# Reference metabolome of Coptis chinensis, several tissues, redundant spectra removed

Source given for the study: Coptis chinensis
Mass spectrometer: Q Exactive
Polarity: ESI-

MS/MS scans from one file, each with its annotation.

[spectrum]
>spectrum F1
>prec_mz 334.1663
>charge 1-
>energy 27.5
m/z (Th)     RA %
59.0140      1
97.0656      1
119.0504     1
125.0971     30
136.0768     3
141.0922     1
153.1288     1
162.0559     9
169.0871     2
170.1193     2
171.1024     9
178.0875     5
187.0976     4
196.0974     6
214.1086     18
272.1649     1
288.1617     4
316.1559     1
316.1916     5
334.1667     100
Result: Ion formula C18H24NO5-; adduct and structure open.
Peaks: 119.0504: C8H7O- | 125.0971: C8H13O- | 136.0768: C8H10NO- | 153.1288: C10H17O- | 162.0559: C9H8NO2- | 169.0871: C9H13O3- | 170.1193: C9H16NO2- | 171.1024: C9H15O3- | 178.0875: C10H12NO2- | 187.0976: C9H15O4- | 196.0974: C10H14NO3- | 214.1086: C10H16NO4- | 272.1649: C17H22NO2- loss of CH2O3 | 288.1617: C17H22NO3- loss of CH2O2 | 316.1559: C18H22NO4- loss of H2O | 334.1667: precursor

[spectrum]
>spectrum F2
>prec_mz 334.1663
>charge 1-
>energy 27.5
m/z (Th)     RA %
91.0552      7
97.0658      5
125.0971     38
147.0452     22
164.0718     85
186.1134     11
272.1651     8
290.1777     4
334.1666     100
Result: Ion formula C18H24NO5-; adduct and structure open. Likely class: Carboxylic acids and derivatives.
Peaks: 91.0552: C7H7- | 97.0658: C6H9O- | 125.0971: C8H13O- | 147.0452: C9H7O2- | 164.0718: C9H10NO2- | 186.1134: C9H16NO3- | 272.1651: C17H22NO2- loss of CH2O3 | 334.1666: precursor

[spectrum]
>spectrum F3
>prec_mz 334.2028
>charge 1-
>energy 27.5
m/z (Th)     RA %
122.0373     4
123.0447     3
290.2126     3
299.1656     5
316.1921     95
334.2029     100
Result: C19H28NO4-; most likely C19H29NO4 as [M-H]-. No structure assigned.
Peaks: 299.1656: C19H23O3- loss of H2O + NH3 | 316.1921: C19H26NO3- loss of H2O | 334.2029: precursor

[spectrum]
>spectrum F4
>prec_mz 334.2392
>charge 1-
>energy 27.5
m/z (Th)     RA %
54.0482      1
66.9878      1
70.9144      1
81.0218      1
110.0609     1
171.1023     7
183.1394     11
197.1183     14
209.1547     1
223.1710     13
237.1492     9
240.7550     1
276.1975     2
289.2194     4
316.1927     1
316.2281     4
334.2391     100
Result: Ion formula C20H32NO3-; adduct and structure open.
Peaks: 110.0609: C6H8NO- | 171.1023: C9H15O3- | 183.1394: C11H19O2- | 197.1183: C11H17O3- | 209.1547: C13H21O2- | 223.1710: C14H23O2- | 237.1492: C14H21O3- loss of C6H11N | 276.1975: C17H26NO2- loss of C3H6O | 316.2281: C20H30NO2- loss of H2O | 334.2391: precursor

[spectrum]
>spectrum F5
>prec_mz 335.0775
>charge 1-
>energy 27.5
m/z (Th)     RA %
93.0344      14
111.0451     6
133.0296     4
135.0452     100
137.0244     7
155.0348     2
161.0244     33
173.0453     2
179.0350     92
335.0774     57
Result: Ion formula C16H15O8-; adduct and structure open. Likely class: Cinnamic acids and derivatives.
Peaks: 93.0344: C6H5O- | 111.0451: C6H7O2- | 135.0452: C8H7O2- | 137.0244: C7H5O3- | 161.0244: C9H5O3- | 179.0350: C9H7O4- | 335.0774: precursor

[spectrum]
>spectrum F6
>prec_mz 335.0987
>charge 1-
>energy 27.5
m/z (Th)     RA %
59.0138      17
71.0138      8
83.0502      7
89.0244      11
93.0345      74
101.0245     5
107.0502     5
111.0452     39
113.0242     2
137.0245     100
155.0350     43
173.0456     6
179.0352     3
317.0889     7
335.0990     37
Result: C13H19O10-; most likely C13H20O10 as [M-H]-. No structure assigned. Likely class: Organooxygen compounds.
Peaks: 59.0138: C2H3O2- | 71.0138: C3H3O2- | 83.0502: C5H7O- | 89.0244: C3H5O3- | 93.0345: C6H5O- | 101.0245: C4H5O3- | 107.0502: C7H7O- | 111.0452: C6H7O2- | 137.0245: C7H5O3- | 155.0350: C7H7O4- | 173.0456: C7H9O5- | 317.0889: C13H17O9- loss of H2O | 335.0990: precursor

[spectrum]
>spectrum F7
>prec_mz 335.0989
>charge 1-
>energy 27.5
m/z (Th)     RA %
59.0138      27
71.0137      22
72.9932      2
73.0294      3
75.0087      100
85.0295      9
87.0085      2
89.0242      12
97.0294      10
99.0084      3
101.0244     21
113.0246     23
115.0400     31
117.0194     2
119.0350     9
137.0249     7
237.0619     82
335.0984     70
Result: C13H19O10-; most likely C13H20O10 as [M-H]-. No structure assigned.
Peaks: 59.0138: C2H3O2- | 71.0137: C3H3O2- | 75.0087: C2H3O3- | 85.0295: C4H5O2- | 89.0242: C3H5O3- | 97.0294: C5H5O2- | 101.0244: C4H5O3- | 113.0246: C5H5O3- | 115.0400: C5H7O3- | 119.0350: C4H7O4- | 137.0249: C7H5O3- | 237.0619: C8H13O8- loss of C5H6O2 | 335.0984: precursor

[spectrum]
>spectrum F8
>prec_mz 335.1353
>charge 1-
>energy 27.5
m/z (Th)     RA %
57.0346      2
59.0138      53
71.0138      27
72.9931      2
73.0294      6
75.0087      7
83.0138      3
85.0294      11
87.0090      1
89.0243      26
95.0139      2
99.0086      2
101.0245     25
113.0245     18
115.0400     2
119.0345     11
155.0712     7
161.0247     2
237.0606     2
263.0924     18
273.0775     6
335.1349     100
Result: C14H23O9-; most likely C14H24O9 as [M-H]-. No structure assigned.
Peaks: 59.0138: C2H3O2- | 71.0138: C3H3O2- | 73.0294: C3H5O2- | 75.0087: C2H3O3- | 83.0138: C4H3O2- | 85.0294: C4H5O2- | 89.0243: C3H5O3- | 101.0245: C4H5O3- | 113.0245: C5H5O3- | 119.0345: C4H7O4- | 155.0712: C8H11O3- | 263.0924: C14H15O5- loss of H8O4 | 335.1349: precursor

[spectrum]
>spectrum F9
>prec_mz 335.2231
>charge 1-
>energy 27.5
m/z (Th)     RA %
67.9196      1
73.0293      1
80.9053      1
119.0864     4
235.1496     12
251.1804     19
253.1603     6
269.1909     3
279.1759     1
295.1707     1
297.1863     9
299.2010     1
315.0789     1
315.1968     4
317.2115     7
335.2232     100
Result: C20H31O4-; most likely C20H32O4 as [M-H]-. No structure assigned.
Peaks: 73.0293: C3H5O2- | 119.0864: C9H11- | 235.1496: C18H19- | 251.1804: C19H23- loss of CH8O4 | 253.1603: C18H21O- loss of C2H10O3 | 269.1909: C19H25O- loss of CH6O3 | 299.2010: C20H27O2- loss of 2 H2O | 317.2115: C20H29O3- loss of H2O | 335.2232: precursor
Candidates for C20H32O4 [M-H]-, with the chance of each: 20% C=CC1=CCC2C(C(O)CC3C(C)(CO)C(O)CCC23C)C1(C)O | 8% Albopilosin g, C=C1CC23C(O)CC4C(C)(CO)CCCC4(C)C2CC(O)C1C3O | 5% C=C(CO)C1C=C2C(O)CC3C(C)(CO)C(O)CCC3(C)C2CC1 | 67% something else

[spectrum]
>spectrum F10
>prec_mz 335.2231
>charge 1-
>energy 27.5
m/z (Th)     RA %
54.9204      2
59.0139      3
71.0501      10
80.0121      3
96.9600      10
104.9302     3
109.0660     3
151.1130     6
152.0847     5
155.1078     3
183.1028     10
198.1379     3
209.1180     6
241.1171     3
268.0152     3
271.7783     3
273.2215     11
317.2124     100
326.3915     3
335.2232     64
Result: C20H31O4-; most likely C20H32O4 as [M-H]-. No structure assigned.
Peaks: 71.0501: C4H7O- | 151.1130: C10H15O- | 183.1028: C10H15O3- | 209.1180: C12H17O3- | 273.2215: C19H29O- loss of CH2O3 | 317.2124: C20H29O3- loss of H2O | 335.2232: precursor
Candidates for C20H32O4 [M-H]-, with the chance of each: 34% Prostaglandin A1, CCCCCC(O)C=CC1C=CC(=O)C1CCCCCCC(=O)O | 5% Prostaglandin C1, CCCCCC(O)C=CC1=CCC(=O)C1CCCCCCC(=O)O | 61% something else

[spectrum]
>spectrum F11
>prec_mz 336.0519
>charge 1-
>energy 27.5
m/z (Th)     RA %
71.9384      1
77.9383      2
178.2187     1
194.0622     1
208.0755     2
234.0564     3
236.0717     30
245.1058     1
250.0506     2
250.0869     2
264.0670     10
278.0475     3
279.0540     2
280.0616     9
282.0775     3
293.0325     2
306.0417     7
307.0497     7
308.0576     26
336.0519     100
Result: C18H10NO6-; most likely C18H11NO6 as [M-H]-. No structure assigned.
Peaks: 234.0564: C15H8NO2- | 236.0717: C15H10NO2- loss of C3O4 | 250.0506: C15H8NO3- loss of C3H2O3 | 264.0670: C16H10NO3- loss of C2O3 | 280.0616: C16H10NO4- loss of C2O2 | 307.0497: C17H9NO5-• | 308.0576: C17H10NO5- loss of CO | 336.0519: precursor

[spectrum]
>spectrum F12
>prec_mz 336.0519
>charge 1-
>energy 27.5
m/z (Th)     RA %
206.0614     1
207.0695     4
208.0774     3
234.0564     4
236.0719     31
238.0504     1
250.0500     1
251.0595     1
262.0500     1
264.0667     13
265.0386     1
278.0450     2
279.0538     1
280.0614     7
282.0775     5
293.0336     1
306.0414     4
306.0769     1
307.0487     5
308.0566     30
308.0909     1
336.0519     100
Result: C18H10NO6-; most likely C18H11NO6 as [M-H]-. No structure assigned.
Peaks: 234.0564: C15H8NO2- | 236.0719: C15H10NO2- loss of C3O4 | 264.0667: C16H10NO3- loss of C2O3 | 280.0614: C16H10NO4- loss of C2O2 | 307.0487: C17H9NO5-• | 308.0566: C17H10NO5- loss of CO | 336.0519: precursor
